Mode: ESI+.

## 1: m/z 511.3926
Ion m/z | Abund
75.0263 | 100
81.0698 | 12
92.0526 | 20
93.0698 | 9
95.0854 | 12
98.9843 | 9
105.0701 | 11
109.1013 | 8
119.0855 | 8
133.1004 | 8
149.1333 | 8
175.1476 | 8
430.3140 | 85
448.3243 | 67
Ion formula probably C29H55N2O3S+. Likely class: Steroids and steroid derivatives. Elutes at 6.9 min.
Annotated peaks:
  75.0263 = C3H7S+
  81.0698 = C6H9+
  92.0526 = C3H10NS+
  93.0698 = C7H9+
  95.0854 = C7H11+
  105.0701 = C8H9+
  109.1013 = C8H13+
  119.0855 = C9H11+
  133.1004 = C10H13+
  149.1333 = C11H17+
  175.1476 = C13H19+
  430.3140 = C27H44NOS+
  448.3243 = C27H46NO2S+

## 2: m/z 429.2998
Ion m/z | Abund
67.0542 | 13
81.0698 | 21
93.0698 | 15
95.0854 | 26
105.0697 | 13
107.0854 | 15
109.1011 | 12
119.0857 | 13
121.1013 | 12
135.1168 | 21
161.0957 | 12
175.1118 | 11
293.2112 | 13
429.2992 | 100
Level 3: related to the [M+H]+ ion of Enoxolone, CC1(C(=O)O)CCC2(C)CCC3(C)C(=C2C1)CC(=O)C1C2(C)CCC(O)C(C)(C)C2CCC13C, with -C3H6 (-42.0470 Da). Ion C27H41O4+, neutral C27H40O4. Treat the relationship as a lead only. Elutes at 7.0 min.
Annotated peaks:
  67.0542 = C5H7+
  81.0698 = C6H9+
  93.0698 = C7H9+
  95.0854 = C7H11+
  105.0697 = C8H9+
  107.0854 = C8H11+
  109.1011 = C8H13+
  119.0857 = C9H11+
  121.1013 = C9H13+
  135.1168 = C10H15+
  161.0957 = C11H13O+
  429.2992 = precursor

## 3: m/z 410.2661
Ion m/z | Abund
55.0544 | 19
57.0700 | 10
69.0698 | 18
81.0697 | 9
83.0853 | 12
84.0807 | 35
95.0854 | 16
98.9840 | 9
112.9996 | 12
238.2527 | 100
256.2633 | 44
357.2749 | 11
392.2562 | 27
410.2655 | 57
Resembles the [M+H]+ spectrum of LPE O-18:2 (m/z 464.3136); the precursor differs by -C4H6. Ion C19H41NO6P+, neutral C19H40NO6P. Treat the relationship as a lead only. Elutes at 7.0 min.
Annotated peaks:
  55.0544 = C4H7+
  57.0700 = C4H9+
  69.0698 = C5H9+
  81.0697 = C6H9+
  83.0853 = C6H11+
  84.0807 = C5H10N+
  95.0854 = C7H11+
  98.9840 = H4O4P+
  238.2527 = C16H32N+
  256.2633 = C16H34NO+
  410.2655 = precursor

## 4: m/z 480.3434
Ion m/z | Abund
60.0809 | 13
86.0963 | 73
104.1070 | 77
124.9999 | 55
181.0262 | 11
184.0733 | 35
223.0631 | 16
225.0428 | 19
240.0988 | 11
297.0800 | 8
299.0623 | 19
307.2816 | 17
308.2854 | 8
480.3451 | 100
Likely formula C24H50NO6P ([M+H]+, ion C24H51NO6P+). Likely class: Glycerophospholipids. Elutes at 8.3 min.
Annotated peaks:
  60.0809 = C3H10N+
  86.0963 = C5H12N+
  104.1070 = C5H14NO+
  124.9999 = C2H6O4P+
  181.0262 = C5H10O5P+
  184.0733 = C5H15NO4P+
  240.0988 = C8H19NO5P+
  480.3451 = precursor

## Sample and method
Organism or sample type: Mus musculus
Acquired on: Q Exactive
Extract: 70% methanol
Genotype: Baat knockout
Material: feces
Project: BAAT knockout mouse metabolome
